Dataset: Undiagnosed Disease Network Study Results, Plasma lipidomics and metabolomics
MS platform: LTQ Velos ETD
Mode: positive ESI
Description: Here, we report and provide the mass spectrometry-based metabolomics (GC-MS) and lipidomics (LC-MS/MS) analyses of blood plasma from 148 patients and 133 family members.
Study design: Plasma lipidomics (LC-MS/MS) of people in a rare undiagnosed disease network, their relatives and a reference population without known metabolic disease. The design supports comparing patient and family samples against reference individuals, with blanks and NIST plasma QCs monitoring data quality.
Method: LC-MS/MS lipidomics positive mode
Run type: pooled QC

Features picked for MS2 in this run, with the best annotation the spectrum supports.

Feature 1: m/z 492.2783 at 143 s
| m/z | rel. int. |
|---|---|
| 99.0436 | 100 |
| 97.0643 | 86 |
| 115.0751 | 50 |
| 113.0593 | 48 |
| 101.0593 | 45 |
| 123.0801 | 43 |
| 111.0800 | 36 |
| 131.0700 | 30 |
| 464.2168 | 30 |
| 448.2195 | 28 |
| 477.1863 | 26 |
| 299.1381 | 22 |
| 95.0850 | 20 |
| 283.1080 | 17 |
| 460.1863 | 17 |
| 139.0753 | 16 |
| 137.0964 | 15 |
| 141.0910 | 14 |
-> The ion is C23H42NO10+.
Peaks:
  m/z 95.0850 C7H11+
  m/z 97.0643 C6H9O+
  m/z 99.0436 C5H7O2+
  m/z 101.0593 C5H9O2+
  m/z 111.0800 C7H11O+
  m/z 113.0593 C6H9O2+
  m/z 115.0751 C6H11O2+
  m/z 123.0801 C8H11O+
  m/z 131.0700 C6H11O3+
  m/z 137.0964 C9H13O+
  m/z 139.0753 C8H11O2+
  m/z 141.0910 C8H13O2+

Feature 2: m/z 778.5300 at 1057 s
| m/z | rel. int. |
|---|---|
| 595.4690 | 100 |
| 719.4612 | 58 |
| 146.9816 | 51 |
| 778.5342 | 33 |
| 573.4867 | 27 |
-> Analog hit: PC 34:1 | [M+Na]+ | delta -4.0313 | -H4. So [M+Na]+ of C42H78NO8P. Suggests four fewer hydrogens (two more double bonds or rings).
Peaks:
  m/z 146.9816 C2H5NaO4P+
  m/z 778.5342 precursor

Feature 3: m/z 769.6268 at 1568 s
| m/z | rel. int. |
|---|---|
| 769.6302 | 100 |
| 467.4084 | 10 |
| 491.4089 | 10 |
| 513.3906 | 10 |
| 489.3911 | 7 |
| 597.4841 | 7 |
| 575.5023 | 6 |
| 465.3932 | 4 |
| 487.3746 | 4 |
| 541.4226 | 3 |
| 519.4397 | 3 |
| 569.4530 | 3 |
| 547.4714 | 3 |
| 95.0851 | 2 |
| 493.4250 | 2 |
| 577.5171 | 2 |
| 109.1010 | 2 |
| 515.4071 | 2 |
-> Ion C47H86NaO6+, likely [M+Na]+ of C47H86O6; structure open. Class: Glycerolipids.
Peaks:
  m/z 95.0851 C7H11+
  m/z 109.1010 C8H13+
  m/z 465.3932 C29H53O4+
  m/z 467.4084 C29H55O4+
  m/z 487.3746 C29H52NaO4+
  m/z 491.4089 C31H55O4+
  m/z 493.4250 C31H57O4+
  m/z 513.3906 C31H54NaO4+
  m/z 519.4397 C33H59O4+
  m/z 541.4226 C33H58NaO4+
  m/z 547.4714 C35H63O4+
  m/z 569.4530 C35H62NaO4+
  m/z 597.4841 C37H66NaO4+ loss of C10H20O2
  m/z 769.6302 precursor

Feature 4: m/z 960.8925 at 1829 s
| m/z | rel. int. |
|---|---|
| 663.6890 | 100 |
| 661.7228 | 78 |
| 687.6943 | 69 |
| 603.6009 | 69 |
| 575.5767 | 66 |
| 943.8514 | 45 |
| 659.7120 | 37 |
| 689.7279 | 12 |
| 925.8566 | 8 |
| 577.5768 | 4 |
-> The ion is C61H118NO6+. Class: Glycerolipids.
Peaks:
  m/z 575.5767 C39H75O2+
  m/z 661.7228 C46H93O+
  m/z 925.8566 C61H113O5+ loss of H2O + NH3
